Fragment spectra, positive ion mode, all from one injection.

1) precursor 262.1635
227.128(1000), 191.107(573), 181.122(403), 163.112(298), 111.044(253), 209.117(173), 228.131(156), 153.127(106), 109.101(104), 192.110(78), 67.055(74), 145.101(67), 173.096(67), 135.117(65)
Likely formula C12H20O5 ([M+NH4]+, ion C12H24NO5+). tR 179 s.
Candidates for C12H20O5 [M+NH4]+, with the chance of each: 0.30 4-Oxododecanedioic acid, O=C(O)CCCCCCCC(=O)CCC(=O)O; 0.04 6-Oxododecanedioic acid, O=C(O)CCCCCC(=O)CCCCC(=O)O; 0.66 not listed
Fragment ions: 67.055: C5H7+ (loss of C7H17NO5); 109.101: C8H13+ (loss of C4H11NO5); 111.044: C6H7O2+ (loss of C6H17NO3); 135.117: C10H15+ (loss of C2H9NO5); 145.101: C11H13+ (loss of CH11NO5); 153.127: C10H17O+ (loss of C2H7NO4); 163.112: C11H15O+ (loss of CH9NO4); 173.096: C12H13O+ (loss of H11NO4); 181.122: C11H17O2+ (loss of CH7NO3); 191.107: C12H15O2+ (loss of H9NO3); 209.117: C12H17O3+ (loss of 2 H2O + NH3); 227.128: C12H19O4+ (loss of H2O + NH3)

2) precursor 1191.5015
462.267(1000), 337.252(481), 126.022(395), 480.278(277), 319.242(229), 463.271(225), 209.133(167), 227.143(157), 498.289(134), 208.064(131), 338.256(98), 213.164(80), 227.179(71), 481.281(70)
Not annotated. tR 180 s.

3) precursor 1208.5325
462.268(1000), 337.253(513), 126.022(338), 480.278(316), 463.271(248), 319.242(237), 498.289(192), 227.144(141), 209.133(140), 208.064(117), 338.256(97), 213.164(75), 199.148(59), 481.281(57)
No confident match or formula. tR 181 s.

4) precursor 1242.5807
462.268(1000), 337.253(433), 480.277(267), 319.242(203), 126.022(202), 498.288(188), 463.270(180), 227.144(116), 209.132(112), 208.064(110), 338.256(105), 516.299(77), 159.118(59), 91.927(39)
Unassigned. tR 182 s.

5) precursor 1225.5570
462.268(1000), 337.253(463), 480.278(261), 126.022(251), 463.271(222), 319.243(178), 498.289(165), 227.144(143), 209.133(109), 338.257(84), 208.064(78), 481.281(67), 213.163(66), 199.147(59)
Unassigned. tR 182 s.

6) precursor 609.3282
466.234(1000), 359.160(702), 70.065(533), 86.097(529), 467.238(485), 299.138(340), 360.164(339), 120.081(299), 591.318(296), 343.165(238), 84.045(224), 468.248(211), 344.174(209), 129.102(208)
Likely formula C33H44N4O7 ([M+H]+, ion C33H45N4O7+). Class: Tetrapyrroles and derivatives. tR 183 s.
Fragment ions: 70.065: C4H8N+; 84.045: C4H6NO+; 86.097: C5H12N+; 120.081: C8H10N+; 129.102: C6H13N2O+; 299.138: C17H19N2O3+; 343.165: C19H23N2O4+; 344.174: C22H22N3O+; 359.160: C19H23N2O5+; 466.234: C26H32N3O5+ (loss of C7H13NO2); 468.248: C26H34N3O5+ (loss of C7H11NO2); 591.318: C33H43N4O6+ (loss of H2O)

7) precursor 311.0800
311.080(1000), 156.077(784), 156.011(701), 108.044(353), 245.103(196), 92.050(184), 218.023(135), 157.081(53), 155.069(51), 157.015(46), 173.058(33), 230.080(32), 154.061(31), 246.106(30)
Level 2: Sulfadimethoxine | C12H14N4O4S | [M+H]+ | COc1cc(NS(=O)(=O)c2ccc(N)cc2)nc(OC)n1 Ambiguous: Sulfadoxine (COc1ncnc(NS(=O)(=O)c2ccc(N)cc2)c1OC) fits too. Belongs to Benzene and substituted derivatives. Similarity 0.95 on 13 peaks. tR 183 s.
Fragment ions: 92.050: C6H6N+; 108.044: C6H6NO+; 154.061: C6H8N3O2+ (loss of C6H7NO2S); 156.011: C6H6NO2S+ (loss of C6H9N3O2); 156.077: C6H10N3O2+ (loss of C6H5NO2S); 218.023: C6H8N3O4S+ (loss of C6H7N); 245.103: C12H13N4O2+ (loss of H2O2S); 311.080: C12H15N4O4S+ precursor

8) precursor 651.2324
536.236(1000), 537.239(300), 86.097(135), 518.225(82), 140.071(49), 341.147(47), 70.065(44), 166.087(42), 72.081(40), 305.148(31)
Not annotated. tR 183 s.

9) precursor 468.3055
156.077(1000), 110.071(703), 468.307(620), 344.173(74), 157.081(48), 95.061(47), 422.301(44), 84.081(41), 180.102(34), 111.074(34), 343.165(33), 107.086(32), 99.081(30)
Likely formula C24H41N3O6 ([M+H]+, ion C24H42N3O6+). Class: Carboxylic acids and derivatives. tR 184 s.
Fragment ions: 84.081: C5H10N+; 95.061: C5H7N2+; 110.071: C5H8N3+; 156.077: C6H10N3O2+; 422.301: C23H40N3O4+ (loss of CH2O2); 468.307: C24H42N3O6+ precursor

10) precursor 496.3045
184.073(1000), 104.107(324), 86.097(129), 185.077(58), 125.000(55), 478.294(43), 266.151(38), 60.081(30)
Lipid PC 15:0 (C23H46NO8P, [M+H]+); chains and positions are not fixed. tR 185 s.
Fragment ions: 86.097: C5H12N+; 104.107: C5H14NO+; 125.000: C2H6O4P+; 184.073: C5H15NO4P+; 478.294: C23H45NO7P+ (loss of H2O)

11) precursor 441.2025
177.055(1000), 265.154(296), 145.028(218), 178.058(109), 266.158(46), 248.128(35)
Diferuloyl putrescine, C24H28N2O6, [M+H]+, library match (level 2). SMILES COc1cc(C=CC(=O)NCCCCNC(=O)C=Cc2ccc(O)c(OC)c2)ccc1O. (Benzenoids > Phenols). tR 185 s.
Fragment ions: 145.028: C9H5O2+; 177.055: C10H9O3+ feruloyl acylium; 248.128: C14H18NO3+ (piece *CCCCNC(=O)C=Cc1ccc(O)c(OC)c1); 265.154: C14H21N2O3+ (piece *NCCCCNC(=O)C=Cc1ccc(O)c(OC)c1)

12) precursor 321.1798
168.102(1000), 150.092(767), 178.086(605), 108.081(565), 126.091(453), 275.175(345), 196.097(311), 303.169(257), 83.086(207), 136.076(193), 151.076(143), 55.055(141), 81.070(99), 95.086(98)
Likely formula C17H24N2O4 ([M+H]+, ion C17H25N2O4+). tR 186 s.
Fragment ions: 55.055: C4H7+; 81.070: C6H9+; 83.086: C6H11+; 95.086: C7H11+; 108.081: C7H10N+; 126.091: C7H12NO+ (loss of C10H13NO3); 136.076: C8H10NO+ (loss of C9H15NO3); 150.092: C9H12NO+ (loss of C8H13NO3); 151.076: C9H11O2+ (loss of C8H14N2O2); 168.102: C9H14NO2+ (loss of C8H11NO2); 178.086: C10H12NO2+ (loss of C7H13NO2); 196.097: C10H14NO3+ (loss of C7H11NO); 275.175: C16H23N2O2+ (loss of CH2O2); 303.169: C17H23N2O3+ (loss of H2O)

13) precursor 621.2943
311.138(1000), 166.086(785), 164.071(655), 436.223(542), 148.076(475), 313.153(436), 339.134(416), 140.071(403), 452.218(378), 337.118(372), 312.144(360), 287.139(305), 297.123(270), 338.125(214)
Likely formula C33H40N4O8 ([M+H]+, ion C33H41N4O8+). Class: Tetrapyrroles and derivatives. tR 187 s.
Fragment ions: 140.071: C7H10NO2+; 148.076: C9H10NO+; 164.071: C9H10NO2+; 166.086: C9H12NO2+; 287.139: C16H19N2O3+; 297.123: C17H17N2O3+; 311.138: C18H19N2O3+; 313.153: C18H21N2O3+; 337.118: C19H17N2O4+; 338.125: C16H20NO7+; 339.134: C19H19N2O4+; 436.223: C25H30N3O4+ (loss of C8H11NO4); 452.218: C25H30N3O5+ (loss of C8H11NO3)

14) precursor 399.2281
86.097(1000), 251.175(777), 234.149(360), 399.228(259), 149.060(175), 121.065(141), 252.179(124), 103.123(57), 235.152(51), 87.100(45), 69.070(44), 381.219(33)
Likely formula C23H30N2O4 ([M+H]+, ion C23H31N2O4+). Class: Phenols. tR 188 s.
Fragment ions: 69.070: C5H9+; 86.097: C5H12N+; 103.123: C5H15N2+; 121.065: C8H9O+; 149.060: C9H9O2+; 234.149: C14H20NO2+ (loss of C9H11NO2); 251.175: C14H23N2O2+ (loss of C9H8O2); 399.228: C23H31N2O4+ precursor

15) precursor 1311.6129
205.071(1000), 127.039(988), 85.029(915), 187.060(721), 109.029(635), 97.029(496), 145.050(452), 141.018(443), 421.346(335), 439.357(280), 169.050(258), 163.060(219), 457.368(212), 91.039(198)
Composition C61H99O30+; not identified further. tR 188 s.
Fragment ions: 85.029: C4H5O2+; 91.039: C3H7O3+; 97.029: C5H5O2+; 109.029: C6H5O2+; 127.039: C6H7O3+; 141.018: C6H5O4+; 145.050: C6H9O4+; 163.060: C6H11O5+; 169.050: C8H9O4+; 187.060: C8H11O5+; 205.071: C8H13O6+; 421.346: C30H45O+; 439.357: C30H47O2+; 457.368: C30H49O3+

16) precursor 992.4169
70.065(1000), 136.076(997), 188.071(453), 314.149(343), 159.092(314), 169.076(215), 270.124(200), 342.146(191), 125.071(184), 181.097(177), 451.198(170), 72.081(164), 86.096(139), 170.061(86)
[M+H]+ of C50H57N9O13: Legumenin, CC(C)C1NC(=O)C2NC(=O)C(Cc3ccc(O)cc3)NC(=O)C3CCCN3C(=O)C3CC(Oc4ccc(cc4)CC(NC1=O)C(=O)NC(C(C)O)C(=O)NC(C(=O)O)Cc1cn2c2ccccc12)C(=O)N3, or an isomer much like it. tR 189 s.
Candidates for C50H57N9O13 [M+H]+, with the chance of each: 0.39 Legumenin, CC(C)C1NC(=O)C2NC(=O)C(Cc3ccc(O)cc3)NC(=O)C3CCCN3C(=O)C3CC(Oc4ccc(cc4)CC(NC1=O)C(=O)NC(C(C)O)C(=O)NC(C(=O)O)Cc1cn2c2ccccc12)C(=O)N3; 0.61 not listed
Fragment ions: 70.065: C4H8N+; 72.081: C4H10N+; 86.096: C5H12N+; 125.071: C6H9N2O+; 136.076: C8H10NO+; 159.092: C10H11N2+; 169.076: C11H9N2+; 181.097: C9H13N2O2+; 188.071: C11H10NO2+; 270.124: C15H16N3O2+

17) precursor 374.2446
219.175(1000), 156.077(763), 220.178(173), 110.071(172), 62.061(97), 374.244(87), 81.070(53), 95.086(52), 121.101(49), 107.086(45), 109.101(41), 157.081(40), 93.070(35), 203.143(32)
Likely formula C21H31N3O3 ([M+H]+, ion C21H32N3O3+). Class: Carboxylic acids and derivatives. tR 190 s.
Candidates for C21H31N3O3 [M+H]+, with the chance of each: 0.20 CC(C)(C)c1cc(CNC(Cc2cnc[nH]2)C(=O)O)cc(C(C)(C)C)c1O (in silico); 0.80 not listed
Fragment ions: 62.061: C2H8NO+; 81.070: C6H9+; 95.086: C7H11+; 107.086: C8H11+; 109.101: C8H13+; 110.071: C5H8N3+; 156.077: C6H10N3O2+; 219.175: C15H23O+ (loss of C6H9N3O2); 374.244: C21H32N3O3+ precursor

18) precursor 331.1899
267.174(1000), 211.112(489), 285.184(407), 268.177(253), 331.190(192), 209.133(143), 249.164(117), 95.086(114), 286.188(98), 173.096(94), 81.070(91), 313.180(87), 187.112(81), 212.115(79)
Composition C20H27O4+; not identified further. Class: Prenol lipids. tR 194 s.
Fragment ions: 81.070: C6H9+; 95.086: C7H11+; 173.096: C12H13O+ (loss of C8H14O3); 187.112: C13H15O+ (loss of C7H12O3); 209.133: C16H17+ (loss of C4H10O4); 211.112: C15H15O+ (loss of C5H12O3); 249.164: C19H21+ (loss of CH6O4); 267.174: C19H23O+ (loss of CH2O2 + H2O); 285.184: C19H25O2+ (loss of CH2O2); 313.180: C20H25O3+ (loss of H2O); 331.190: C20H27O4+ precursor

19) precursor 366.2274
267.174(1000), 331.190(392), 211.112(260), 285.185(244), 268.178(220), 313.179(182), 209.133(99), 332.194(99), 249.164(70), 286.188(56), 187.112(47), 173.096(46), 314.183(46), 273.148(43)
Likely formula C20H28O5 ([M+NH4]+, ion C20H32NO5+). Class: Prenol lipids. tR 194 s.
Fragment ions: 173.096: C12H13O+ (loss of C8H19NO4); 187.112: C13H15O+ (loss of C7H17NO4); 249.164: C19H21+ (loss of CH11NO5); 267.174: C19H23O+ (loss of CH9NO4); 273.148: C17H21O3+ (loss of C3H11NO2); 285.185: C19H25O2+ (loss of CH7NO3); 313.179: C20H25O3+ (loss of 2 H2O + NH3); 331.190: C20H27O4+ (loss of H2O + NH3)

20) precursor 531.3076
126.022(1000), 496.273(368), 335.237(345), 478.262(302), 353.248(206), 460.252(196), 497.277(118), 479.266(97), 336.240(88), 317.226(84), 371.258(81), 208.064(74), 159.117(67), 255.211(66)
Ion formula probably C26H47N2O7S+. Class: Steroids and steroid derivatives. tR 194 s.
Candidates for C26H43NO7S [M+NH4]+, with the chance of each: 0.14 CC(CCC(=O)NCCS(=O)(=O)O)C1CCC2C3C(=O)C(O)C4CC(O)CCC4(C)C3CCC12C (in silico); 0.86 not listed
Fragment ions: 126.022: C2H8NO3S+; 159.117: C12H15+; 208.064: C7H14NO4S+; 255.211: C19H27+; 371.258: C24H35O3+ (loss of C2H12N2O4S); 460.252: C26H38NO4S+ (loss of H9NO3); 478.262: C26H40NO5S+ (loss of 2 H2O + NH3); 496.273: C26H42NO6S+ (loss of H2O + NH3)

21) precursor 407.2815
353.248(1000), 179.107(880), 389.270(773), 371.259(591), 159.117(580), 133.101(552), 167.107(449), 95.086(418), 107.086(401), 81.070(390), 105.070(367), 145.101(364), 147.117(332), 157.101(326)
Likely formula C24H38O5 ([M+H]+, ion C24H39O5+). Class: Steroids and steroid derivatives. tR 196 s.
Fragment ions: 81.070: C6H9+; 95.086: C7H11+; 105.070: C8H9+; 107.086: C8H11+; 145.101: C11H13+; 147.117: C11H15+; 157.101: C12H13+; 159.117: C12H15+; 167.107: C10H15O2+; 179.107: C11H15O2+; 353.248: C24H33O2+ (loss of 3 H2O); 371.259: C24H35O3+ (loss of 2 H2O); 389.270: C24H37O4+ (loss of H2O)

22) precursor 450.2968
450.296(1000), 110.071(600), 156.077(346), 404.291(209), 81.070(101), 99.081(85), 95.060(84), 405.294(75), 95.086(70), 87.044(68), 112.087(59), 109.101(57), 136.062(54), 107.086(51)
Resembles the [M+H]+ spectrum of a known compound (CC12CCC(O)CC1CCC1C2C(O)CC2(C)C1CCC2(O)C(CO)NC(Cc1cnc[nH]1)C(=O)O, m/z 506.3225); the precursor differs by -C3H4O. 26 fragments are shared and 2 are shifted. Likely C24H39N3O5, observed as [M+H]+. Treat the relationship as a lead only. tR 196 s.
Fragment ions: 81.070: C6H9+; 95.060: C5H7N2+; 95.086: C7H11+; 107.086: C8H11+; 109.101: C8H13+; 110.071: C5H8N3+; 112.087: C5H10N3+; 156.077: C6H10N3O2+; 404.291: C23H38N3O3+ (loss of CH2O2); 450.296: C24H40N3O5+ precursor

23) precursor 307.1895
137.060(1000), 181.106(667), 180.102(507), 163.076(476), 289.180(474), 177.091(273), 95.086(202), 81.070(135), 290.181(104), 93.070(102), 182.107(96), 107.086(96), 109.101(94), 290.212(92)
Composition C18H27O4+; not identified further. tR 198 s.
Fragment ions: 81.070: C6H9+; 93.070: C7H9+; 95.086: C7H11+; 107.086: C8H11+; 109.101: C8H13+ (loss of C10H14O4); 137.060: C8H9O2+ (loss of C10H18O2); 163.076: C10H11O2+ (loss of C8H16O2); 177.091: C11H13O2+ (loss of C7H14O2); 289.180: C18H25O3+ (loss of H2O)

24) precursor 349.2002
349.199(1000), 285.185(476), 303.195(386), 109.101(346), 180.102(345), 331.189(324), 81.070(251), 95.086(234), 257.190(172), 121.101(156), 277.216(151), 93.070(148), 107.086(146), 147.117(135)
Composition C20H29O5+; not identified further. tR 198 s.
Fragment ions: 81.070: C6H9+; 93.070: C7H9+; 95.086: C7H11+; 107.086: C8H11+; 109.101: C8H13+; 147.117: C11H15+; 257.190: C18H25O+ (loss of C2H4O4); 277.216: C18H29O2+ (loss of C2O3); 285.185: C19H25O2+ (loss of CH2O2 + H2O); 303.195: C19H27O3+ (loss of CH2O2); 331.189: C20H27O4+ (loss of H2O); 349.199: C20H29O5+ precursor

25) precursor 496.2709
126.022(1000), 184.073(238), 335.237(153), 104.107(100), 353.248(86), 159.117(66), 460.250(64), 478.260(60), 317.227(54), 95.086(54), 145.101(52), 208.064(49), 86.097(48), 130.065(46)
Ion formula probably C26H42NO6S+. Class: Steroids and steroid derivatives. tR 199 s.
Fragment ions: 86.097: C5H12N+; 95.086: C7H11+; 104.107: C5H14NO+; 126.022: C2H8NO3S+; 130.065: C9H8N+; 145.101: C11H13+; 159.117: C12H15+; 184.073: C9H12O4+•; 208.064: C7H14NO4S+; 317.227: C24H29+ (loss of C2H13NO6S); 335.237: C24H31O+ (loss of C2H11NO5S); 353.248: C24H33O2+ (loss of C2H9NO4S); 460.250: C26H38NO4S+ (loss of 2 H2O); 478.260: C26H40NO5S+ (loss of H2O)

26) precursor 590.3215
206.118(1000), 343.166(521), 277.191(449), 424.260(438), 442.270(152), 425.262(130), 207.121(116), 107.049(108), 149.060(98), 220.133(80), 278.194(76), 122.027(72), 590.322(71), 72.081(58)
Unassigned. tR 200 s.

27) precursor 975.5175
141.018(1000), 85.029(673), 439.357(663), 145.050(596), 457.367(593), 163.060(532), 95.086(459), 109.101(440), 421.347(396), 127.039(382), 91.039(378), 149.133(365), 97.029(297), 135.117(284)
Composition C48H79O20+; not identified further. tR 201 s.
Fragment ions: 85.029: C4H5O2+; 91.039: C3H7O3+; 95.086: C7H11+; 97.029: C5H5O2+; 109.101: C8H13+; 127.039: C6H7O3+; 135.117: C10H15+; 141.018: C6H5O4+; 145.050: C6H9O4+; 149.133: C11H17+; 163.060: C6H11O5+; 421.347: C30H45O+; 439.357: C30H47O2+; 457.367: C30H49O3+

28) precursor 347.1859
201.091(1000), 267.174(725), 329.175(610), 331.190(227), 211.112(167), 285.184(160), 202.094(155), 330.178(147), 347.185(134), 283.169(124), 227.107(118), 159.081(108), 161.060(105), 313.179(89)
Composition C20H27O5+; not identified further. tR 202 s.
Fragment ions: 159.081: C11H11O+ (loss of C9H16O4); 161.060: C10H9O2+ (loss of C10H18O3); 201.091: C13H13O2+ (loss of C7H14O3); 211.112: C15H15O+ (loss of C5H12O4); 227.107: C15H15O2+ (loss of C5H12O3); 267.174: C19H23O+ (loss of CH4O4); 283.169: C19H23O2+ (loss of CH2O2 + H2O); 285.184: C19H25O2+ (loss of CH2O3); 329.175: C20H25O4+ (loss of H2O); 347.185: C20H27O5+ precursor

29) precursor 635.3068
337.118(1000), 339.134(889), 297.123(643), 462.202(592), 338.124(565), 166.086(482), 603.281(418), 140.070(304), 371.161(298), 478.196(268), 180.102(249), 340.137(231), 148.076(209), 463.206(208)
Likely formula C34H42N4O8 ([M+H]+, ion C34H43N4O8+). Class: Tetrapyrroles and derivatives. tR 202 s.
Candidates for C34H42N4O8 [M+H]+, with the chance of each: 0.12 CCC1=C(C)C(Cc2[nH]c(C3c4[nH]c(CC5NC(=O)C(C)=C5CCO)c(C)c4C(=O)C3C(=O)OC)c(CCC(=O)O)c2C)NC1=O (in silico); 0.88 not listed
Fragment ions: 140.070: C7H10NO2+; 148.076: C9H10NO+; 166.086: C9H12NO2+; 180.102: C10H14NO2+; 297.123: C17H17N2O3+; 337.118: C19H17N2O4+; 338.124: C16H20NO7+; 339.134: C19H19N2O4+; 371.161: C20H23N2O5+; 462.202: C26H28N3O5+ (loss of C8H15NO3); 478.196: C26H28N3O6+ (loss of C8H15NO2); 603.281: C33H39N4O7+ (loss of CH4O)

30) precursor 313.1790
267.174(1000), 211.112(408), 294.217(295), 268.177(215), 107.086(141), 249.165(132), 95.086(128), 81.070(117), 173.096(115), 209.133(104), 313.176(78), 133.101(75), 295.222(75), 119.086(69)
Composition C20H25O3+; not identified further. tR 203 s.
Fragment ions: 81.070: C6H9+; 95.086: C7H11+; 107.086: C8H11+; 119.086: C9H11+ (loss of C11H14O3); 173.096: C12H13O+ (loss of C8H12O2); 209.133: C16H17+ (loss of C4H8O3); 211.112: C15H15O+ (loss of C5H10O2); 249.165: C19H21+ (loss of CH2O2 + H2O); 267.174: C19H23O+ (loss of CH2O2); 313.176: C20H25O3+ precursor

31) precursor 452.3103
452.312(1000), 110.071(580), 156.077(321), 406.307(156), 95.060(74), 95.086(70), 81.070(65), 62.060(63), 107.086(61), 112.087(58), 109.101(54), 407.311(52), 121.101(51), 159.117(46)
Likely formula C24H41N3O5 ([M+H]+, ion C24H42N3O5+). tR 207 s.
Candidates for C24H41N3O5 [M+H]+, with the chance of each: 0.11 O=C(O)CCCCCCCCCCCCCCCCC(=O)NC(Cc1cnc[nH]1)C(=O)O (in silico); 0.89 not listed
Fragment ions: 62.060: C2H8NO+; 81.070: C6H9+; 95.060: C5H7N2+; 95.086: C7H11+; 107.086: C8H11+; 109.101: C8H13+; 110.071: C5H8N3+; 112.087: C5H10N3+; 156.077: C6H10N3O2+; 159.117: C12H15+; 406.307: C23H40N3O3+ (loss of CH2O2); 452.312: C24H42N3O5+ precursor

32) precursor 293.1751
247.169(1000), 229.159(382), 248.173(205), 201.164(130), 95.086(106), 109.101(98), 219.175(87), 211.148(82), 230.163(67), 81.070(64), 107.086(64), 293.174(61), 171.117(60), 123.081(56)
Level 3: related to the [M+H]+ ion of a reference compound, CC(C(=O)O)=C1CCC2(C)CCC(O)C(C)C2C1=O, with +C2H2 (+26.0157 Da). 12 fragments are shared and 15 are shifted. Likely C17H24O4, observed as [M+H]+. The scaffold is a hypothesis. tR 207 s.
Fragment ions: 81.070: C6H9+; 95.086: C7H11+ (loss of C10H14O4); 107.086: C8H11+ (loss of C9H14O4); 109.101: C8H13+ (loss of C9H12O4); 123.081: C8H11O+ (loss of C9H14O3); 171.117: C13H15+ (loss of C4H10O4); 201.164: C15H21+ (loss of C2H4O4); 211.148: C16H19+ (loss of CH6O4); 219.175: C15H23O+ (loss of C2H2O3); 229.159: C16H21O+ (loss of CH2O2 + H2O); 247.169: C16H23O2+ (loss of CH2O2); 293.174: C17H25O4+ precursor

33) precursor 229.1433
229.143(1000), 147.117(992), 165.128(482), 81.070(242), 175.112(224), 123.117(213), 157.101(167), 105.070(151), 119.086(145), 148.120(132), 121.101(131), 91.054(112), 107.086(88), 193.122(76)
[M+H]+ of C12H20O4. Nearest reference: FA 12:2;O2; the fit is partial. Only the carbons, unsaturation and extra oxygens of the chain are known. Class: fatty acid. tR 207 s.
Fragment ions: 81.070: C6H9+ (loss of C6H12O4); 91.054: C7H7+ (loss of C5H14O4); 105.070: C8H9+ (loss of C4H12O4); 107.086: C8H11+ (loss of C4H10O4); 119.086: C9H11+ (loss of C3H10O4); 123.117: C9H15+ (loss of C3H6O4); 147.117: C11H15+ (loss of CH6O4); 157.101: C12H13+ (loss of H8O4); 165.128: C11H17O+ (loss of CH2O2 + H2O); 175.112: C12H15O+ (loss of 3 H2O); 193.122: C12H17O2+ (loss of 2 H2O); 229.143: C12H21O4+ precursor

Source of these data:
Sample origin: Mus musculus
Instrument: Q Exactive
Preparation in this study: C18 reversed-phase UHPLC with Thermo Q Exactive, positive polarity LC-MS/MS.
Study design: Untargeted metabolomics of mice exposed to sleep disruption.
Treatment: sleep disruption (group not specified)
Method: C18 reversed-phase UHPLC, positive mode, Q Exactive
Strain: C57BL/6N
Dataset: ONR MouseStudy
Keywords: Sleep disruption
